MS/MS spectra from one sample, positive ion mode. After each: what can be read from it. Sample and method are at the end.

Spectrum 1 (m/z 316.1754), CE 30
88.1119   45
97.0645   30 = C6H9O+
102.0911   38
109.0646   35 = C7H9O+
111.0438   100 = C6H7O2+
111.0802   34 = C7H11O+
113.0596   37 = C6H9O2+
193.1223   26 = C12H17O2+
221.1175   26 = C13H17O3+ (loss of C2H9NO3)
292.9472   29
Call: Composition C15H26NO6+; not identified further. (p = 1.00). It comes off at 4 s.

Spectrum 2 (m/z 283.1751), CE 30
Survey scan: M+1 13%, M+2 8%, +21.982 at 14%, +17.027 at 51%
59.0491   2
89.0596   100 = C4H9O2+
109.1012   3
128.0704   14
133.0858   48 = C6H13O3+
152.0565   11
177.1115   8 = C8H17O4+
239.1492   2
252.1335   6
283.1782   3
Call: Composition C12H27O7+; not identified further. (p = 1.00). It comes off at 39 s.

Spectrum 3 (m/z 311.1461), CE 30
107.0851   77 = C8H11+
123.0804   94 = C8H11O+
193.1972   71
311.1471   100 = C14H24NaO6+ (precursor)
Call: Composition C14H24NaO6+; not identified further. This ion alone may not settle the call. (p = 0.95). It comes off at 5 s.

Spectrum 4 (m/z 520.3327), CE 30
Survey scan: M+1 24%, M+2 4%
87.0441   6 = C4H7O2+
88.1121   3
89.0596   100 = C4H9O2+ (*CCOCCO)
113.0594   11
115.0563   3
131.0705   4 = C6H11O3+
133.0858   83 = C6H13O3+ (*CCOCCOCCO)
177.1121   20 = C8H17O4+ (*CCOCCOCCOCCO)
184.0732   3
503.3069   5 = C22H47O12+ (loss of NH3)
Call: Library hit: undecaethylene glycol; C22H46O12; [M+NH4]+; O(CCOCCO)CCOCCOCCOCCOCCOCCOCCOCCOCCO. Stereochemistry is not determined. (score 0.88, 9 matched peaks). It comes off at 39 s.

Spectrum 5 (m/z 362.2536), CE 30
57.0335   25 = C3H5O+
88.1122   19 = C5H14N+
97.0646   56 = C6H9O+
99.0438   100 = C5H7O2+
101.0593   34 = C5H9O2+
103.8947   18
111.0801   23 = C7H11O+
113.0597   54 = C6H9O2+
115.0754   26 = C6H11O2+
311.9632   18
Call: Composition C18H36NO6+; not identified further. (p = 0.92). It comes off at 38 s.

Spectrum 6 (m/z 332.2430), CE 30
88.1118   47 = C5H14N+
101.0596   49 = C5H9O2+
121.1004   55 = C9H13+
169.0862   100 = C9H13O3+
Call: Composition C17H34NO5+; not identified further. (p = 0.91). It comes off at 25 s.

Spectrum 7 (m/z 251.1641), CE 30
64.0512   73
109.1017   76 = C8H13+
123.0809   100 = C8H11O+
Call: Composition C15H23O3+; not identified further. (p = 0.95). It comes off at 31 s.

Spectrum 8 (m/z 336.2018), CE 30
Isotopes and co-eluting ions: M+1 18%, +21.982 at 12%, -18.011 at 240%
76.9870   37 = CHO4+
97.0646   100 = C6H9O+
101.0598   92 = C5H9O2+
113.0600   48 = C6H9O2+
115.0754   100 = C6H11O2+
123.0797   77 = C8H11O+
125.0597   39 = C7H9O2+
Call: Composition C15H30NO7+; not identified further. (p = 0.94). It comes off at 2 s.

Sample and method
Sample origin: Caenorhabditis elegans
Mass spectrometer: Thermo Orbitrap ID-X Tribrid
Method: positive mode lipidomics, C18
Genotype: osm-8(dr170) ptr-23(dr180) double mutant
Time: day 1 adult
Medium: NGM plates with OP50, 51 mM NaCl
Material: whole worms (day 1 adults)
Run details: sample source: C.Elegans tissue
Study: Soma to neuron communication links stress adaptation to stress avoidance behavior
